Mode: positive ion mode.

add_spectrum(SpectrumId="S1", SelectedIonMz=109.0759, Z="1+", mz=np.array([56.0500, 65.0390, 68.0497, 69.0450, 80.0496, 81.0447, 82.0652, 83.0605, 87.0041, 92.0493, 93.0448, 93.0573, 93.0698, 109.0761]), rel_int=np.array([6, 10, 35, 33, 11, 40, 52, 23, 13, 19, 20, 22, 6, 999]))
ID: Composition C6H9N2+; not identified further. Estimated probability 1.00. Retention 569 s.
Peak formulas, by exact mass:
- 56.0500: C3H6N+ (C3H3N lost)
- 65.0390: C5H5+ (CH4N2 lost)
- 68.0497: C4H6N+ (C2H3N lost)
- 69.0450: C3H5N2+ (C3H4 lost)
- 80.0496: C5H6N+ (CH3N lost)
- 81.0447: C4H5N2+ (C2H4 lost)
- 82.0652: C5H8N+ (HCN lost)
- 83.0605: C4H7N2+ (C2H2 lost)
- 92.0493: C6H6N+ (NH3 lost)
- 93.0448: C5H5N2+ (CH4 lost)
- 93.0573: C6H7N+•
- 109.0761: C6H9N2+ precursor

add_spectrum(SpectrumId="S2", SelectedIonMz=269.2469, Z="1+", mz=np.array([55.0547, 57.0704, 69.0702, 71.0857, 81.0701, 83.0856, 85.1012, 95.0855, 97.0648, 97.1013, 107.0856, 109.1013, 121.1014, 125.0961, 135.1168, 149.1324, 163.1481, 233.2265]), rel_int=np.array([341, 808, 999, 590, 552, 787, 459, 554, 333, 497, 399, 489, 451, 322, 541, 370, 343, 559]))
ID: Composition C17H33O2+; not identified further. Class: Fatty Acyls. Estimated probability 1.00. Retention 392 s.
Possible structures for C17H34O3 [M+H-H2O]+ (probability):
- methyl 7-hydroxyhexadecanoate, CCCCCCCCCC(O)CCCCCC(=O)OC 0.07
- methyl 10-hydroxyhexadecanoate, CCCCCCC(O)CCCCCCCCC(=O)OC 0.07
- methyl 8-hydroxyhexadecanoate, CCCCCCCCC(O)CCCCCCC(=O)OC 0.06
- methyl 6-hydroxyhexadecanoate, CCCCCCCCCCC(O)CCCCC(=O)OC 0.05
- methyl 9-hydroxyhexadecanoate, CCCCCCCC(O)CCCCCCCC(=O)OC 0.03
- something else 0.72
Peak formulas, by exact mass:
- 55.0547: C4H7+
- 57.0704: C4H9+
- 69.0702: C5H9+
- 71.0857: C5H11+ (C12H22O2 lost)
- 81.0701: C6H9+ (C11H24O2 lost)
- 83.0856: C6H11+ (C11H22O2 lost)
- 85.1012: C6H13+ (C11H20O2 lost)
- 95.0855: C7H11+ (C10H22O2 lost)
- 97.0648: C6H9O+ (C11H24O lost)
- 97.1013: C7H13+ (C10H20O2 lost)
- 107.0856: C8H11+ (C9H22O2 lost)
- 109.1013: C8H13+ (C9H20O2 lost)
- 121.1014: C9H13+ (C8H20O2 lost)
- 125.0961: C8H13O+ (C9H20O lost)
- 135.1168: C10H15+ (C7H18O2 lost)
- 233.2265: C17H29+ (2 H2O lost)

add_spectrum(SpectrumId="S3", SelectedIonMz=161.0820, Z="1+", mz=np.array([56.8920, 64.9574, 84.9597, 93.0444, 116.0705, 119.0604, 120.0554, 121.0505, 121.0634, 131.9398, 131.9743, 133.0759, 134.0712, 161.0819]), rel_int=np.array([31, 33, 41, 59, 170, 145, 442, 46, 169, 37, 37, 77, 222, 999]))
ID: Composition C8H9N4+; not identified further. Estimated probability 1.00. Retention 432 s.
Peak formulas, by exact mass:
- 93.0444: C5H5N2+ (C3H4N2 lost)
- 119.0604: C7H7N2+ (CH2N2 lost)
- 120.0554: C6H6N3+ (C2H3N lost)
- 121.0505: C5H5N4+ (C3H4 lost)
- 121.0634: C6H7N3+•
- 134.0712: C7H8N3+ (HCN lost)
- 161.0819: C8H9N4+ precursor

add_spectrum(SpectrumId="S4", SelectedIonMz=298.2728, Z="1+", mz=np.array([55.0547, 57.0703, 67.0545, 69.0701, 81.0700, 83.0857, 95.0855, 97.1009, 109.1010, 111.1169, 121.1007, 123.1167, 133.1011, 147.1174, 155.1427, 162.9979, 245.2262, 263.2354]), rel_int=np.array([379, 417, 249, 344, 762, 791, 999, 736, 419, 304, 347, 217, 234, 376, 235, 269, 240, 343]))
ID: Composition C18H36NO2+; not identified further. Estimated probability 1.00. Retention 396 s.
Peak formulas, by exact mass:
- 55.0547: C4H7+
- 57.0703: C4H9+
- 67.0545: C5H7+
- 69.0701: C5H9+
- 81.0700: C6H9+
- 83.0857: C6H11+
- 95.0855: C7H11+
- 97.1009: C7H13+
- 109.1010: C8H13+ (C10H23NO2 lost)
- 111.1169: C8H15+ (C10H21NO2 lost)
- 121.1007: C9H13+ (C9H23NO2 lost)
- 123.1167: C9H15+ (C9H21NO2 lost)
- 133.1011: C10H13+ (C8H23NO2 lost)
- 147.1174: C11H15+ (C7H21NO2 lost)
- 155.1427: C10H19O+ (C8H17NO lost)
- 245.2262: C18H29+ (2 H2O + NH3 lost)

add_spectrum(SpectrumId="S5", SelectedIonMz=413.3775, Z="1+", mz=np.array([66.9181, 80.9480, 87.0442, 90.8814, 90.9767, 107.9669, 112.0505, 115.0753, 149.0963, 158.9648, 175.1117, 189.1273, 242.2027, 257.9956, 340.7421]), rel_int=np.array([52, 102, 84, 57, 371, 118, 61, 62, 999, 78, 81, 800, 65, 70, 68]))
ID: Composition C29H49O+; not identified further. Class: Prenol lipids. Estimated probability 0.99. Retention 463 s.
Peak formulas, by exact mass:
- 149.0963: C10H13O+
- 175.1117: C12H15O+
- 189.1273: C13H17O+

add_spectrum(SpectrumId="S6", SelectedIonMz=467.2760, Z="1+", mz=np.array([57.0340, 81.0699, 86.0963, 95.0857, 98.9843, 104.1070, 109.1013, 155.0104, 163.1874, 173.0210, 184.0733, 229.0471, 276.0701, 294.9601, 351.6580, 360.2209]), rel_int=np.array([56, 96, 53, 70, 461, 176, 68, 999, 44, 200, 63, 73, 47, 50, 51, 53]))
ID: Likely formula C22H43O8P ([M+H]+, ion C22H44O8P+). Class: Glycerophospholipids. Estimated probability 0.91. Retention 366 s.
Peak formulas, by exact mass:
- 57.0340: C3H5O+
- 81.0699: C6H9+
- 95.0857: C7H11+
- 98.9843: H4O4P+
- 109.1013: C8H13+
- 155.0104: C3H8O5P+
- 173.0210: C3H10O6P+
- 229.0471: C6H14O7P+

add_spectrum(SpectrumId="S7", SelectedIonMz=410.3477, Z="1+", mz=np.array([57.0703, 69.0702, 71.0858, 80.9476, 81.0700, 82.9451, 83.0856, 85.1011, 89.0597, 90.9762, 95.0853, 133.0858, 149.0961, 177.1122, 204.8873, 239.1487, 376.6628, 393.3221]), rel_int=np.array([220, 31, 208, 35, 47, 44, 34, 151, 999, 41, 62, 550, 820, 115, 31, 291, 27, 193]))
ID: Likely formula C21H44O6 ([M+NH4]+, ion C21H48NO6+). Class: Organooxygen compounds. Estimated probability 0.97. Retention 400 s.
Possible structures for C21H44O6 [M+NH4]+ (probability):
- 2-[2-[2-[2-(2-undecoxyethoxy)ethoxy]ethoxy]ethoxy]ethanol, CCCCCCCCCCCOCCOCCOCCOCCOCCO 0.48
- CCCCCCC(C)CCCOCCOCCOCCOCCOCCO 0.03
- something else 0.49
Peak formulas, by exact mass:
- 57.0703: C4H9+
- 71.0858: C5H11+
- 81.0700: C6H9+
- 85.1011: C6H13+
- 95.0853: C7H11+
- 149.0961: C10H13O+
- 239.1487: C10H23O6+ (C11H25N lost)
- 393.3221: C21H45O6+ (NH3 lost)

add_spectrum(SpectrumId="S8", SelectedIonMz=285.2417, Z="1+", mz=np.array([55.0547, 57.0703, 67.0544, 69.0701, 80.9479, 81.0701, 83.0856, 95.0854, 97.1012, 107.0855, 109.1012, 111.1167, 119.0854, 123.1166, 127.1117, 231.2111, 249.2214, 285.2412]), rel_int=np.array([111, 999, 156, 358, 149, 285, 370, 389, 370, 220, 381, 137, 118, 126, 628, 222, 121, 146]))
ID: Level 3: related to FA 18:2;O, with -C (-12.0000 Da). That gives C17H32O3 ([M+H]+). Treat the relationship as a lead only. Retention 404 s.
Peak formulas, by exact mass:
- 55.0547: C4H7+
- 57.0703: C4H9+
- 67.0544: C5H7+
- 69.0701: C5H9+
- 81.0701: C6H9+
- 83.0856: C6H11+
- 95.0854: C7H11+ (C10H22O3 lost)
- 97.1012: C7H13+ (C10H20O3 lost)
- 107.0855: C8H11+ (C9H22O3 lost)
- 109.1012: C8H13+ (C9H20O3 lost)
- 111.1167: C8H15+ (C9H18O3 lost)
- 119.0854: C9H11+ (C8H22O3 lost)
- 123.1166: C9H15+ (C8H18O3 lost)
- 127.1117: C8H15O+ (C9H18O2 lost)
- 231.2111: C17H27+ (3 H2O lost)
- 249.2214: C17H29O+ (2 H2O lost)
- 285.2412: C17H33O3+ precursor

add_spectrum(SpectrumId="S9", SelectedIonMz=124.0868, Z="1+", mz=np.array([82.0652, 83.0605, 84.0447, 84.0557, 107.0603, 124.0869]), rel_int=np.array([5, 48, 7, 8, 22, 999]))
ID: Composition C6H10N3+; not identified further. Estimated probability 1.00. Retention 569 s.
Peak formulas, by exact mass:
- 82.0652: C5H8N+ (CH2N2 lost)
- 83.0605: C4H7N2+ (C2H3N lost)
- 84.0557: C3H6N3+ (C3H4 lost)
- 107.0603: C6H7N2+ (NH3 lost)
- 124.0869: C6H10N3+ precursor

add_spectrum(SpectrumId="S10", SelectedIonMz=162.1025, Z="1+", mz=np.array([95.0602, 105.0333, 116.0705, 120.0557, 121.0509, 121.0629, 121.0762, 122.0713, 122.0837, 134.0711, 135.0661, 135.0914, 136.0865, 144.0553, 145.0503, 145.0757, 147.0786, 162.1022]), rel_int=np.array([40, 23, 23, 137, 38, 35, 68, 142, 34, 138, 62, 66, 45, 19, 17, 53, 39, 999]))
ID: Composition C9H12N3+; not identified further. Estimated probability 0.98. Retention 479 s.
Peak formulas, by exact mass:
- 95.0602: C5H7N2+ (C4H5N lost)
- 120.0557: C6H6N3+ (C3H6 lost)
- 121.0629: C6H7N3+•
- 121.0762: C7H9N2+ (C2H3N lost)
- 122.0713: C6H8N3+ (C3H4 lost)
- 122.0837: C7H10N2+•
- 134.0711: C7H8N3+ (C2H4 lost)
- 135.0914: C8H11N2+ (HCN lost)
- 136.0865: C7H10N3+ (C2H2 lost)
- 145.0757: C9H9N2+ (NH3 lost)
- 147.0786: C8H9N3+•
- 162.1022: C9H12N3+ precursor

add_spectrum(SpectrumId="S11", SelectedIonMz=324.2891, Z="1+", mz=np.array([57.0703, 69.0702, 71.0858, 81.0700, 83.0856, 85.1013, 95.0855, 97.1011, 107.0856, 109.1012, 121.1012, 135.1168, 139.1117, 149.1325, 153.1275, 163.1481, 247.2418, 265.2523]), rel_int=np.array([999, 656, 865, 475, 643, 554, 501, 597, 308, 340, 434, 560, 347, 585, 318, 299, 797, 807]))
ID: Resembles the [M+H]+ spectrum of FA 18:1 amide (m/z 282.2791); the precursor differs by +C2H2O. That gives C20H37NO2 ([M+H]+). Likely change: an acetyl group added. The formula is firmer than the structure. Retention 415 s.
Peak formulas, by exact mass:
- 57.0703: C4H9+
- 69.0702: C5H9+
- 71.0858: C5H11+
- 81.0700: C6H9+
- 83.0856: C6H11+
- 85.1013: C6H13+
- 95.0855: C7H11+
- 97.1011: C7H13+
- 107.0856: C8H11+
- 109.1012: C8H13+
- 121.1012: C9H13+
- 135.1168: C10H15+ (C10H23NO2 lost)
- 139.1117: C9H15O+ (C11H23NO lost)
- 149.1325: C11H17+ (C9H21NO2 lost)
- 153.1275: C10H17O+ (C10H21NO lost)
- 163.1481: C12H19+ (C8H19NO2 lost)
- 247.2418: C18H31+ (C2H7NO2 lost)
- 265.2523: C18H33O+ (C2H5NO lost)

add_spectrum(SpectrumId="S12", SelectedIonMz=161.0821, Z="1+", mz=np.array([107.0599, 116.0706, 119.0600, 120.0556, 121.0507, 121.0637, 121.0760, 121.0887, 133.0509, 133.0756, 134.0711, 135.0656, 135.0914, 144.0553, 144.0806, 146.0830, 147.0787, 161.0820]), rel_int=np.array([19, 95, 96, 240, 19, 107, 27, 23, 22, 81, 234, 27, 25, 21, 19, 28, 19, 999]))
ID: Composition C8H9N4+; not identified further. Estimated probability 1.00. Retention 477 s.
Peak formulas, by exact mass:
- 107.0599: C6H7N2+ (C2H2N2 lost)
- 119.0600: C7H7N2+ (CH2N2 lost)
- 120.0556: C6H6N3+ (C2H3N lost)
- 121.0507: C5H5N4+ (C3H4 lost)
- 121.0637: C6H7N3+•
- 121.0760: C7H9N2+ (CN2 lost)
- 133.0509: C6H5N4+ (C2H4 lost)
- 134.0711: C7H8N3+ (HCN lost)
- 135.0656: C6H7N4+ (C2H2 lost)
- 144.0553: C8H6N3+ (NH3 lost)
- 161.0820: C8H9N4+ precursor

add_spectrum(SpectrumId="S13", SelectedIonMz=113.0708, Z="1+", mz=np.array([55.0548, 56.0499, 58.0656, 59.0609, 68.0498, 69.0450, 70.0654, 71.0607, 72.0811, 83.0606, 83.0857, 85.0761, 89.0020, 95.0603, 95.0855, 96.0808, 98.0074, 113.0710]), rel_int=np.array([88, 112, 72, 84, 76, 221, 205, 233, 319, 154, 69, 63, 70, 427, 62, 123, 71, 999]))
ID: Likely formula C5H8N2O ([M+H]+, ion C5H9N2O+). Estimated probability 0.98. Retention 555 s.
Possible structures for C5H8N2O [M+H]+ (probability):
- 6-Methyl-2,3,4,5-tetrahydropyridazin-3-one, CC1=NNC(=O)CC1 0.39
- something else 0.61
Peak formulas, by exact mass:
- 55.0548: C4H7+ (CH2N2O lost)
- 56.0499: C3H6N+ (C2H3NO lost)
- 58.0656: C3H8N+ (C2HNO lost)
- 59.0609: C2H7N2+ (C3H2O lost)
- 68.0498: C4H6N+ (CH3NO lost)
- 69.0450: C3H5N2+ (C2H4O lost)
- 70.0654: C4H8N+ (HNCO lost)
- 71.0607: C3H7N2+ (C2H2O lost)
- 83.0606: C4H7N2+ (CH2O lost)
- 85.0761: C4H9N2+ (CO lost)
- 95.0603: C5H7N2+ (H2O lost)
- 113.0710: C5H9N2O+ precursor

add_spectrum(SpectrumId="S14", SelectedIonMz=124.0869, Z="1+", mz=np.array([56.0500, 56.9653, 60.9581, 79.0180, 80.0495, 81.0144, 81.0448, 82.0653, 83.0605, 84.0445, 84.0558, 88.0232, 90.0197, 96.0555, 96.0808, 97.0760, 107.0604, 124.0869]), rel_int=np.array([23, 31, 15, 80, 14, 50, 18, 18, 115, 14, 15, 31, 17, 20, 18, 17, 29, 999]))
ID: Composition C6H10N3+; not identified further. Class: Diazines. Estimated probability 0.97. Retention 473 s.
Peak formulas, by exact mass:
- 56.0500: C3H6N+ (C3H4N2 lost)
- 80.0495: C5H6N+ (CH4N2 lost)
- 81.0448: C4H5N2+ (C2H5N lost)
- 82.0653: C5H8N+ (CH2N2 lost)
- 83.0605: C4H7N2+ (C2H3N lost)
- 84.0558: C3H6N3+ (C3H4 lost)
- 96.0555: C4H6N3+ (C2H4 lost)
- 97.0760: C5H9N2+ (HCN lost)
- 107.0604: C6H7N2+ (NH3 lost)
- 124.0869: C6H10N3+ precursor

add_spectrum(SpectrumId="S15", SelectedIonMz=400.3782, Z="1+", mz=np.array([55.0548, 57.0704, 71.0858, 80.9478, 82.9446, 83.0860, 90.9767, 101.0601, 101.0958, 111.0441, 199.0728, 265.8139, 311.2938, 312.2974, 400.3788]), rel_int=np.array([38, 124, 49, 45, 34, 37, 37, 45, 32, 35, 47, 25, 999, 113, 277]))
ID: Composition C24H50NO3+; not identified further. Estimated probability 0.98. Retention 436 s.
Possible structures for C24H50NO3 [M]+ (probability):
- 2-hydroxyethyl-dimethyl-(2-octadecanoyloxyethyl)azanium, CCCCCCCCCCCCCCCCCC(=O)OCC[N+](C)(C)CCO 0.42
- something else 0.58
Peak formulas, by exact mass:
- 57.0704: C4H9+
- 71.0858: C5H11+
- 101.0601: C5H9O2+
- 311.2938: C20H39O2+ (C4H11NO lost)
- 400.3788: C24H50NO3+ precursor

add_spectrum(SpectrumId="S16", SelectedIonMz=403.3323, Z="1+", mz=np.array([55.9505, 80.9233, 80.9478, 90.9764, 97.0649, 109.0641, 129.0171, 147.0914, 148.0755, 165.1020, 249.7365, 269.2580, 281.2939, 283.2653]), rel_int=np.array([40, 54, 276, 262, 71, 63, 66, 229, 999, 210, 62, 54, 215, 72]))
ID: Likely formula C25H42N2O2 ([M+H]+, ion C25H43N2O2+). Class: Benzene and substituted derivatives. Estimated probability 0.94. Retention 475 s.
Peak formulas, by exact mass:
- 97.0649: C6H9O+
- 109.0641: C7H9O+
- 147.0914: C9H11N2+
- 148.0755: C9H10NO+
- 165.1020: C9H13N2O+
- 269.2580: C16H33N2O+ (C9H10O lost)

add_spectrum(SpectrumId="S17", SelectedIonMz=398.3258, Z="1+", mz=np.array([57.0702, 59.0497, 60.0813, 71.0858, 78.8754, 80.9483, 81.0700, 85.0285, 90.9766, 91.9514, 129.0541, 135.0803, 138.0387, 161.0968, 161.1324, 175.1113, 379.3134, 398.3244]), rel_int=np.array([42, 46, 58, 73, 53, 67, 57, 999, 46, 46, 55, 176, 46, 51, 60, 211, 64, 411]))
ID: Composition C23H44NO4+; not identified further. Class: Fatty Acyls. Estimated probability 0.96. Retention 367 s.
Peak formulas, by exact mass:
- 57.0702: C4H9+
- 59.0497: C3H7O+
- 60.0813: C3H10N+
- 71.0858: C5H11+
- 81.0700: C6H9+
- 85.0285: C4H5O2+
- 129.0541: C6H9O3+
- 135.0803: C9H11O+
- 161.0968: C11H13O+
- 161.1324: C12H17+
- 175.1113: C12H15O+
- 398.3244: C23H44NO4+ precursor

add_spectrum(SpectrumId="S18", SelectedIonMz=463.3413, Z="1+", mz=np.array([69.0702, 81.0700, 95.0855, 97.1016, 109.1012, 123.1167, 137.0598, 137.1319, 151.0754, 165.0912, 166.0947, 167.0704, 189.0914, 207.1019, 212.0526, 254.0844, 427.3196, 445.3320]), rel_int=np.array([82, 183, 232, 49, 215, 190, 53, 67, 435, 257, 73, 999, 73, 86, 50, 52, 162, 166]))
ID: Composition C28H47O5+; not identified further. Estimated probability 0.98. Retention 429 s.
Peak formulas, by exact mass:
- 69.0702: C5H9+
- 81.0700: C6H9+
- 95.0855: C7H11+
- 97.1016: C7H13+
- 109.1012: C8H13+
- 123.1167: C9H15+
- 137.0598: C8H9O2+
- 137.1319: C10H17+
- 151.0754: C9H11O2+
- 165.0912: C10H13O2+
- 167.0704: C9H11O3+
- 189.0914: C12H13O2+
- 207.1019: C12H15O3+
- 427.3196: C28H43O3+ (2 H2O lost)
- 445.3320: C28H45O4+ (H2O lost)

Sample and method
Source: Mus musculus
MS platform: Q Exactive
Preparation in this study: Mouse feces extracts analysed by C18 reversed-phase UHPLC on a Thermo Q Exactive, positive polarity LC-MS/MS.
Genotype: Fpr1 knockout
Medium: low-fat diet
Material: feces
Project: SEED - Fpr1
